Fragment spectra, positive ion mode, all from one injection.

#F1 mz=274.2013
81.0701 / 41 = C6H9+ (C8H19NO4 lost); 99.0805 / 62 = C6H11O+ (C8H17NO3 lost); 107.0856 / 68 = C8H11+ (C6H17NO4 lost); 109.0649 / 40 = C7H9O+ (C7H19NO3 lost); 121.1012 / 73 = C9H13+ (C5H15NO4 lost); 123.0805 / 54 = C8H11O+ (C6H17NO3 lost); 123.1169 / 100 = C9H15+ (C5H13NO4 lost); 125.0962 / 67 = C8H13O+ (C6H15NO3 lost); 207.1380 / 60 = C13H19O2+ (CH9NO2 lost); 225.1487 / 93 = C13H21O3+ (CH7NO lost)
Interpretation: Ion formula C14H28NO4+; adduct and structure open. Elutes at 8.6 min.

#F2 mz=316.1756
165.0911 / 75 = C10H13O2+ (C5H13NO4 lost); 189.0910 / 48 = C12H13O2+ (C3H13NO4 lost); 205.1224 / 100 = C13H17O2+ (C2H9NO4 lost); 221.1173 / 66 = C13H17O3+ (C2H9NO3 lost); 225.1122 / 51 = C12H17O4+ (C3H9NO2 lost); 235.0966 / 38 = C13H15O4+ (C2H11NO2 lost); 249.1122 / 52 = C14H17O4+ (CH9NO2 lost); 267.1228 / 91 = C14H19O5+ (CH7NO lost); 285.1333 / 35 = C14H21O6+ (CH5N lost); 299.1490 / 35 = C15H23O6+ (NH3 lost)
Interpretation: Ion C15H26NO6+, likely [M+NH4]+ of C15H22O6; structure open. Elutes at 8.5 min.

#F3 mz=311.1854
95.0855 / 17 = C7H11+; 107.0855 / 15 = C8H11+; 109.1013 / 15 = C8H13+; 163.1118 / 16 = C11H15O+ (C6H12O4 lost); 191.1068 / 23 = C12H15O2+ (C5H12O3 lost); 209.1174 / 63 = C12H17O3+ (C5H10O2 lost); 237.1122 / 37 = C13H17O4+ (C4H10O lost); 265.1800 / 100 = C16H25O3+ (CH2O2 lost); 293.1748 / 35 = C17H25O4+ (H2O lost); 311.1839 / 31 = precursor
Interpretation: Ion formula C17H27O5+; adduct and structure open. Elutes at 8.5 min.

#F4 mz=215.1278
81.0701 / 7 = C6H9+ (C5H10O4 lost); 95.0856 / 16 = C7H11+ (C4H8O4 lost); 96.0889 / 12; 99.0441 / 100 = C5H7O2+ (C6H12O2 lost); 109.1012 / 7 = C8H13+ (C3H6O4 lost); 115.0390 / 9 = C5H7O3+ (C6H12O lost); 155.1067 / 22 = C9H15O2+ (C2H4O2 lost); 162.1360 / 13; 183.1017 / 67 = C10H15O3+ (CH4O lost); 215.1279 / 9 = precursor
Interpretation: Ion C11H19O4+, likely [M+H]+ of C11H18O4; structure open. Elutes at 8.4 min.
Possible structures for C11H18O4 [M+H]+ (probability): methyl 4,6-dioxodecanoate, CCCCC(=O)CC(=O)CCC(=O)OC: 18%; methyl 6,9-dioxodecanoate, COC(=O)CCCCC(=O)CCC(C)=O: 3%; something else: 79%

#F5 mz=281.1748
137.0962 / 4 = C9H13O+ (C7H12O3 lost); 139.0732 / 7; 165.0912 / 3 = C10H13O2+ (C6H12O2 lost); 179.1066 / 4 = C11H15O2+ (C5H10O2 lost); 207.1016 / 5 = C12H15O3+ (C4H10O lost); 235.1694 / 17 = C15H23O2+ (CH2O2 lost); 237.1466 / 4; 249.0544 / 5; 263.1644 / 100 = C16H23O3+ (H2O lost); 281.1748 / 53 = precursor
Interpretation: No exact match. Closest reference: Valerenic acid, CC(=CC1CCC(C)C2CCC(C)=C12)C(=O)O ([M+H]+ 235.1693), shifted by +46.0055 (+CH2O2). Ion C16H25O4+, neutral C16H24O4. The scaffold is a hypothesis. Elutes at 8.6 min.

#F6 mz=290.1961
111.0441 / 31 = C6H7O2+ (C8H21NO3 lost); 121.1012 / 15 = C9H13+ (C5H15NO5 lost); 125.0597 / 36 = C7H9O2+ (C7H19NO3 lost); 135.1168 / 19 = C10H15+ (C4H13NO5 lost); 145.1012 / 16 = C11H13+ (C3H15NO5 lost); 163.1118 / 100 = C11H15O+ (C3H13NO4 lost); 191.1066 / 21 = C12H15O2+ (C2H13NO3 lost); 195.1380 / 54 = C12H19O2+ (C2H9NO3 lost); 209.1172 / 54 = C12H17O3+ (C2H11NO2 lost); 241.1435 / 63 = C13H21O4+ (CH7NO lost)
Interpretation: Ion formula C14H28NO5+; adduct and structure open. Elutes at 8.4 min.

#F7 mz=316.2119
165.0911 / 100 = C10H13O2+ (C6H17NO3 lost); 189.0911 / 30; 205.1225 / 67 = C13H17O2+ (C3H13NO3 lost); 221.1177 / 40 = C13H17O3+ (C3H13NO2 lost); 225.1123 / 56; 249.1123 / 36; 249.1488 / 29 = C15H21O3+ (CH9NO2 lost); 267.1231 / 73; 267.1591 / 42 = C15H23O4+ (CH7NO lost); 299.1495 / 40
Interpretation: Ion C16H30NO5+, likely [M+NH4]+ of C16H26O5; structure open. Elutes at 8.6 min.

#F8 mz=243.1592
81.0701 / 42 = C6H9+ (C7H14O4 lost); 97.0649 / 25 = C6H9O+ (C7H14O3 lost); 127.0754 / 35 = C7H11O2+ (C6H12O2 lost); 147.1169 / 56 = C11H15+ (C2H8O4 lost); 165.1276 / 34 = C11H17O+ (C2H6O3 lost); 169.1225 / 23 = C10H17O2+ (C3H6O2 lost); 193.1225 / 100 = C12H17O2+ (CH6O2 lost); 211.1330 / 52 = C12H19O3+ (CH4O lost); 225.1489 / 31 = C13H21O3+ (H2O lost); 225.1848 / 29
Interpretation: Ion formula C13H23O4+; adduct and structure open. Elutes at 8.3 min.

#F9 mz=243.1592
81.0701 / 15 = C6H9+ (C7H14O4 lost); 95.0856 / 20 = C7H11+ (C6H12O4 lost); 109.1014 / 14 = C8H13+ (C5H10O4 lost); 123.1169 / 17 = C9H15+ (C4H8O4 lost); 127.0755 / 100 = C7H11O2+ (C6H12O2 lost); 147.1170 / 31 = C11H15+ (C2H8O4 lost); 165.1277 / 20 = C11H17O+ (C2H6O3 lost); 193.1225 / 25 = C12H17O2+ (CH6O2 lost); 211.1330 / 43 = C12H19O3+ (CH4O lost); 225.1274 / 14
Interpretation: Ion formula C13H23O4+; adduct and structure open. Elutes at 8.6 min.

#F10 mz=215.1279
99.0441 / 61 = C5H7O2+ (C6H12O2 lost); 107.0856 / 10 = C8H11+ (C3H8O4 lost); 109.0649 / 19 = C7H9O+ (C4H10O3 lost); 125.0962 / 11 = C8H13O+ (C3H6O3 lost); 127.0754 / 10 = C7H11O2+ (C4H8O2 lost); 151.0755 / 10 = C9H11O2+ (C2H8O2 lost); 153.0911 / 16 = C9H13O2+ (C2H6O2 lost); 155.0704 / 100 = C8H11O3+ (C3H8O lost); 155.1063 / 13 = C9H15O2+ (C2H4O2 lost); 183.1017 / 43 = C10H15O3+ (CH4O lost)
Interpretation: Ion formula C11H19O4+; adduct and structure open. Possibly formed in the source. Elutes at 8.5 min.

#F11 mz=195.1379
93.0700 / 8 = C7H9+ (C5H10O2 lost); 97.0649 / 11 = C6H9O+ (C6H10O lost); 107.0856 / 9 = C8H11+ (C4H8O2 lost); 109.0649 / 68 = C7H9O+ (C5H10O lost); 111.0806 / 12 = C7H11O+ (C5H8O lost); 135.1169 / 13 = C10H15+ (C2H4O2 lost); 137.0962 / 9 = C9H13O+ (C3H6O lost); 139.0755 / 32 = C8H11O2+ (C4H8 lost); 153.1275 / 19 = C10H17O+ (C2H2O lost); 195.1381 / 100 = precursor
Interpretation: Ion formula C12H19O2+; adduct and structure open. Elutes at 8.6 min.

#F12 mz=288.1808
85.1013 / 4; 88.0758 / 100; 106.0863 / 62; 151.0754 / 4 = C9H11O2+ (C5H15NO3 lost); 153.0910 / 9 = C9H13O2+ (C5H13NO3 lost); 155.0703 / 46 = C8H11O3+ (C6H15NO2 lost); 179.0702 / 3; 197.0808 / 46; 215.0916 / 65 = C10H15O5+ (C4H11N lost); 227.2007 / 48
Interpretation: Ion formula C14H26NO5+; adduct and structure open. Elutes at 8.5 min.

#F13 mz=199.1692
81.0701 / 30 = C6H9+ (C6H14O2 lost); 95.0856 / 24 = C7H11+ (C5H12O2 lost); 107.0856 / 46 = C8H11+ (C4H12O2 lost); 109.1012 / 37 = C8H13+ (C4H10O2 lost); 121.1012 / 38 = C9H13+ (C3H10O2 lost); 123.1169 / 49 = C9H15+ (C3H8O2 lost); 135.1169 / 20 = C10H15+ (C2H8O2 lost); 137.1326 / 36 = C10H17+ (C2H6O2 lost); 163.1483 / 100 = C12H19+ (2 H2O lost); 181.1588 / 25 = C12H21O+ (H2O lost)
Interpretation: Ion C12H23O2+, likely [M+H]+ of C12H22O2; structure open. Elutes at 8.6 min.

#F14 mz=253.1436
88.0217 / 32; 109.1013 / 26 = C8H13+ (C6H8O4 lost); 116.0529 / 42; 121.1013 / 19 = C9H13+ (C5H8O4 lost); 127.0755 / 71 = C7H11O2+ (C7H10O2 lost); 148.0250 / 20; 149.1327 / 47 = C11H17+ (C3H4O4 lost); 169.0861 / 97 = C9H13O3+ (C5H8O lost); 177.1276 / 23 = C12H17O+ (C2H4O3 lost); 253.1436 / 100 = precursor
Interpretation: Ion formula C14H21O4+; adduct and structure open. Elutes at 8.3 min.

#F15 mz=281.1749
101.0235 / 20 = C4H5O3+ (C12H20O lost); 137.0962 / 62 = C9H13O+ (C7H12O3 lost); 161.0963 / 22 = C11H13O+ (C5H12O3 lost); 179.1068 / 100 = C11H15O2+ (C5H10O2 lost); 181.1588 / 32 = C12H21O+ (C4H4O3 lost); 207.1017 / 82 = C12H15O3+ (C4H10O lost); 221.1538 / 80 = C14H21O2+ (C2H4O2 lost); 225.1123 / 15 = C12H17O4+ (C4H8 lost); 263.1645 / 68 = C16H23O3+ (H2O lost); 281.1747 / 25 = precursor
Interpretation: Ion formula C16H25O4+; adduct and structure open. Elutes at 8.3 min.

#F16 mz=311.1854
127.0753 / 6 = C7H11O2+ (C10H16O3 lost); 163.1118 / 8 = C11H15O+ (C6H12O4 lost); 167.1067 / 8 = C10H15O2+ (C7H12O3 lost); 181.1223 / 6 = C11H17O2+ (C6H10O3 lost); 209.1172 / 100 = C12H17O3+ (C5H10O2 lost); 237.1122 / 69 = C13H17O4+ (C4H10O lost); 255.1228 / 12 = C13H19O5+ (C4H8 lost); 265.1799 / 47 = C16H25O3+ (CH2O2 lost); 293.1748 / 32 = C17H25O4+ (H2O lost); 311.1854 / 21 = precursor
Interpretation: Ion formula C17H27O5+; adduct and structure open. Elutes at 8.4 min.

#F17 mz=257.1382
99.0440 / 2; 109.1011 / 2; 165.0909 / 44 = C10H13O2+ (C3H8O3 lost); 193.0857 / 100 = C11H13O3+ (C2H8O2 lost); 225.1119 / 47 = C12H17O4+ (CH4O lost); 257.1380 / 4 = precursor
Interpretation: Ion formula C13H21O5+; adduct and structure open. Elutes at 8.4 min.

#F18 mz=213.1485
83.0857 / 5 = C6H11+ (C6H10O3 lost); 87.0805 / 6 = C5H11O+ (C7H10O2 lost); 97.0649 / 6 = C6H9O+ (C6H12O2 lost); 99.0805 / 45 = C6H11O+ (C6H10O2 lost); 109.0648 / 8 = C7H9O+ (C5H12O2 lost); 111.0805 / 7 = C7H11O+ (C5H10O2 lost); 127.0754 / 12 = C7H11O2+ (C5H10O lost); 129.0910 / 4 = C7H13O2+ (C5H8O lost); 141.0910 / 100 = C8H13O2+ (C4H8O lost); 213.1485 / 5 = precursor
Interpretation: Ion formula C12H21O3+; adduct and structure open. Elutes at 8.5 min.

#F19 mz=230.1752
87.0805 / 6 = C5H11O+ (C7H13NO2 lost); 97.0648 / 8 = C6H9O+ (C6H15NO2 lost); 99.0804 / 27 = C6H11O+ (C6H13NO2 lost); 109.0648 / 8 = C7H9O+ (C5H15NO2 lost); 111.0804 / 7 = C7H11O+ (C5H13NO2 lost); 115.0753 / 5 = C6H11O2+ (C6H13NO lost); 127.0753 / 11 = C7H11O2+ (C5H13NO lost); 129.0909 / 12 = C7H13O2+ (C5H11NO lost); 141.0909 / 100 = C8H13O2+ (C4H11NO lost); 213.1484 / 79 = C12H21O3+ (NH3 lost)
Interpretation: Ion C12H24NO3+, likely [M+NH4]+ of C12H20O3; structure open. Elutes at 8.5 min.

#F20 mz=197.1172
81.0337 / 43 = C5H5O+ (C6H12O2 lost); 81.0701 / 63 = C6H9+ (C5H8O3 lost); 95.0856 / 91 = C7H11+ (C4H6O3 lost); 109.1012 / 53 = C8H13+ (C3H4O3 lost); 123.0805 / 47 = C8H11O+ (C3H6O2 lost); 137.0962 / 100 = C9H13O+ (C2H4O2 lost); 141.0546 / 60 = C7H9O3+ (C4H8 lost); 169.1229 / 64 = C10H17O2+ (CO lost); 179.1068 / 52 = C11H15O2+ (H2O lost); 197.1172 / 83 = precursor
Interpretation: Ion formula C11H17O3+; adduct and structure open. Elutes at 8.3 min.

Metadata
Source given for the study: Ocean Environmental Samples
MS platform: Q Exactive
Study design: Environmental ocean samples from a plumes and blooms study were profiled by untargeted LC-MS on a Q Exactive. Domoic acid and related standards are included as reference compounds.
Run details: method: Q Exactive LC-MS
Title: 220420 PlumesBlooms EnvMetabOrbi
Tags: Ocean
